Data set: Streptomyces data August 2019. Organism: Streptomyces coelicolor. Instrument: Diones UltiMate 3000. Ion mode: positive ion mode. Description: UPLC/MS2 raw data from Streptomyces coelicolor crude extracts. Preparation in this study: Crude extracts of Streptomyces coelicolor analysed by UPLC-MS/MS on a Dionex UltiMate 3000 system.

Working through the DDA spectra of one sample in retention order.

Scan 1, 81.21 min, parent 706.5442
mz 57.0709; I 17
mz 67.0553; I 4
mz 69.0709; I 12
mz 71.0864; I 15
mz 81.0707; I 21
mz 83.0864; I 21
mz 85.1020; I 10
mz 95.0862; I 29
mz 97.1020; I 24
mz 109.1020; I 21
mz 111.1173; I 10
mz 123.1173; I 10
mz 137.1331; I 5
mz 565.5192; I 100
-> Level 3: PE 33:0 | C38H76NO8P | [M+H]+.
Peak formulas, by exact mass: 137.1331 C10H17+ | 123.1173 C9H15+ | 111.1173 C8H15+ | 109.1020 C8H13+ | 97.1020 C7H13+ | 95.0862 C7H11+ | 85.1020 C6H13+ | 83.0864 C6H11+ | 81.0707 C6H9+ | 71.0864 C5H11+ | 69.0709 C5H9+ | 57.0709 C4H9+

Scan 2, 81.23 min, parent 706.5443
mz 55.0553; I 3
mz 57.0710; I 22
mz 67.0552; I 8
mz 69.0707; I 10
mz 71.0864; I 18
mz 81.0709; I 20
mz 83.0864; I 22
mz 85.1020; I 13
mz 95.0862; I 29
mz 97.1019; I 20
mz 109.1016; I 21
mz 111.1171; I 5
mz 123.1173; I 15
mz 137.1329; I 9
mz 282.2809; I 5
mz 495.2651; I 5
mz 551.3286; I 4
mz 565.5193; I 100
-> Level 3: PE 33:0 | C38H76NO8P | [M+H]+.
Peak formulas, by exact mass: 282.2809 C18H36NO+ | 137.1329 C10H17+ | 123.1173 C9H15+ | 111.1171 C8H15+ | 109.1016 C8H13+ | 97.1019 C7H13+ | 95.0862 C7H11+ | 85.1020 C6H13+ | 83.0864 C6H11+ | 81.0709 C6H9+ | 71.0864 C5H11+ | 69.0707 C5H9+ | 67.0552 C5H7+ | 57.0710 C4H9+

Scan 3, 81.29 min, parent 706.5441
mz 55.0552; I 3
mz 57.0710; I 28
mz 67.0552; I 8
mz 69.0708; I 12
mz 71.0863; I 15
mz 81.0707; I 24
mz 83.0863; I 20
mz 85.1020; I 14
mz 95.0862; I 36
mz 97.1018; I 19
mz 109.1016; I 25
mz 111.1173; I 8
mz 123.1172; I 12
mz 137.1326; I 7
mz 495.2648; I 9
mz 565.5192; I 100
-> phosphatidylethanolamine; PE 33:0; C38H76NO8P; [M+H]+.
Peak formulas, by exact mass: 137.1326 C10H17+ | 123.1172 C9H15+ | 111.1173 C8H15+ | 109.1016 C8H13+ | 97.1018 C7H13+ | 95.0862 C7H11+ | 85.1020 C6H13+ | 83.0863 C6H11+ | 81.0707 C6H9+ | 71.0863 C5H11+ | 69.0708 C5H9+ | 67.0552 C5H7+ | 57.0710 C4H9+

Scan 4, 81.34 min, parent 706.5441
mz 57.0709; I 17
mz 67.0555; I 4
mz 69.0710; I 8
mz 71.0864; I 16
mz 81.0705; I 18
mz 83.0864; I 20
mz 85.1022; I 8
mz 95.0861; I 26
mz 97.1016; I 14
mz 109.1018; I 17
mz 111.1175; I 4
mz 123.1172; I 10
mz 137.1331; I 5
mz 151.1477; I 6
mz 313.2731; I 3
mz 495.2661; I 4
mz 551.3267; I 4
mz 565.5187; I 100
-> phosphatidylethanolamine; PE 33:0; C38H76NO8P; [M+H]+.
Peak formulas, by exact mass: 137.1331 C10H17+ | 123.1172 C9H15+ | 109.1018 C8H13+ | 97.1016 C7H13+ | 95.0861 C7H11+ | 85.1022 C6H13+ | 83.0864 C6H11+ | 81.0705 C6H9+ | 71.0864 C5H11+ | 69.0710 C5H9+ | 57.0709 C4H9+

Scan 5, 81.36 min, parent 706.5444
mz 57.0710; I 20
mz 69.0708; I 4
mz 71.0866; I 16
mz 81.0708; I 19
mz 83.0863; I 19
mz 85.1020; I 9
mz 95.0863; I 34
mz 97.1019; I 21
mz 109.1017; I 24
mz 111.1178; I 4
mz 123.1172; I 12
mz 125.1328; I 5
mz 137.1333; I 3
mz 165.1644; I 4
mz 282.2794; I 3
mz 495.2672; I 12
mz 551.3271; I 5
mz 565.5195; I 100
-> Lipid: PE 33:0 (C38H76NO8P, [M+H]+).
Peak formulas, by exact mass: 125.1328 C9H17+ | 123.1172 C9H15+ | 109.1017 C8H13+ | 97.1019 C7H13+ | 95.0863 C7H11+ | 85.1020 C6H13+ | 83.0863 C6H11+ | 81.0708 C6H9+ | 71.0866 C5H11+ | 69.0708 C5H9+ | 57.0710 C4H9+

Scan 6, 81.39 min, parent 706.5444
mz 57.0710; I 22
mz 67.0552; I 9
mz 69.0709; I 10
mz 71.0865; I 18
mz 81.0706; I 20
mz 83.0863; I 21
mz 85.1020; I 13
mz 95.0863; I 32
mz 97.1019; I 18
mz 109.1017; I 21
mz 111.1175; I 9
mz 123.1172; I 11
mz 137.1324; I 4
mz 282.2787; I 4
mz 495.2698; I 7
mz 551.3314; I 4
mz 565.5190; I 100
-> phosphatidylethanolamine; PE 33:0; C38H76NO8P; [M+H]+.
Peak formulas, by exact mass: 137.1324 C10H17+ | 123.1172 C9H15+ | 111.1175 C8H15+ | 109.1017 C8H13+ | 97.1019 C7H13+ | 95.0863 C7H11+ | 85.1020 C6H13+ | 83.0863 C6H11+ | 81.0706 C6H9+ | 71.0865 C5H11+ | 69.0709 C5H9+ | 67.0552 C5H7+ | 57.0710 C4H9+

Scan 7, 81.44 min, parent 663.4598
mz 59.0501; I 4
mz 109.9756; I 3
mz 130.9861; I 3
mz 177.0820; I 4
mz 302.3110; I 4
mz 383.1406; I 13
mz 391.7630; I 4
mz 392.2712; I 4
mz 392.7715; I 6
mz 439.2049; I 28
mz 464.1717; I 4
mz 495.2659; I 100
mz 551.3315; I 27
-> No annotation.

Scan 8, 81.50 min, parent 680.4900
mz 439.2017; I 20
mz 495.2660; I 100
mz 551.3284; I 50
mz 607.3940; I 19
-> Level 4: C38H62N7O4+.

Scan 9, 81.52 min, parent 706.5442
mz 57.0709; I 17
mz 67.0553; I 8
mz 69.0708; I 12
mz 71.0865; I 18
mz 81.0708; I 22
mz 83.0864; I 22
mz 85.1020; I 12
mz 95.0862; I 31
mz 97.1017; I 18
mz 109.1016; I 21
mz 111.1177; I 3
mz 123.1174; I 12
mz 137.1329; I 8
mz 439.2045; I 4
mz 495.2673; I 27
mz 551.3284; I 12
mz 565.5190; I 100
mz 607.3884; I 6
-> Fragments are those of a phosphatidylethanolamine. Mass fits PE 33:0, C38H76NO8P, as [M+H]+.
Peak formulas, by exact mass: 137.1329 C10H17+ | 123.1174 C9H15+ | 109.1016 C8H13+ | 97.1017 C7H13+ | 95.0862 C7H11+ | 85.1020 C6H13+ | 83.0864 C6H11+ | 81.0708 C6H9+ | 71.0865 C5H11+ | 69.0708 C5H9+ | 67.0553 C5H7+ | 57.0709 C4H9+

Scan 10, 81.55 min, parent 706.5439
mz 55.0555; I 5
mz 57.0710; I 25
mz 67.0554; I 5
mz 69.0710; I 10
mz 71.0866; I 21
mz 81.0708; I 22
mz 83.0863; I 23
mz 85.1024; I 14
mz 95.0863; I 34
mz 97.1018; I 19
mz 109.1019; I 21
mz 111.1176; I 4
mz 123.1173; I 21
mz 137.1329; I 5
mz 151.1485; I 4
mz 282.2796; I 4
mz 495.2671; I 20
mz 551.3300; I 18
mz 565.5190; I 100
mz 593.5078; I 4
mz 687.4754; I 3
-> Lipid: PE 33:0 (C38H76NO8P, [M+H]+).
Peak formulas, by exact mass: 137.1329 C10H17+ | 123.1173 C9H15+ | 111.1176 C8H15+ | 109.1019 C8H13+ | 97.1018 C7H13+ | 95.0863 C7H11+ | 85.1024 C6H13+ | 83.0863 C6H11+ | 81.0708 C6H9+ | 71.0866 C5H11+ | 69.0710 C5H9+ | 67.0554 C5H7+ | 57.0710 C4H9+ | 55.0555 C4H7+

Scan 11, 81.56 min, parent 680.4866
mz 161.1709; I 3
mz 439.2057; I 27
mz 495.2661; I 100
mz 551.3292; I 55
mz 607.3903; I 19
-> No confident match or formula.

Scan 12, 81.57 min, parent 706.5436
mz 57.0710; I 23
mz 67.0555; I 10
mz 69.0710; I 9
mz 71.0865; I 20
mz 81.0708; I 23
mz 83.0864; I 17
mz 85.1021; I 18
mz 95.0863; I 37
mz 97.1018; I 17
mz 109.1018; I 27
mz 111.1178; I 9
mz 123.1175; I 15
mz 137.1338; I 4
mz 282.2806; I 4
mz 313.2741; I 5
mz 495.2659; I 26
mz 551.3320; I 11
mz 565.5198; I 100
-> Fragments are those of a phosphatidylethanolamine. Mass fits PE 33:0, C38H76NO8P, as [M+H]+.
Peak formulas, by exact mass: 282.2806 C18H36NO+ | 123.1175 C9H15+ | 111.1178 C8H15+ | 109.1018 C8H13+ | 97.1018 C7H13+ | 95.0863 C7H11+ | 85.1021 C6H13+ | 83.0864 C6H11+ | 81.0708 C6H9+ | 71.0865 C5H11+ | 69.0710 C5H9+ | 67.0555 C5H7+ | 57.0710 C4H9+
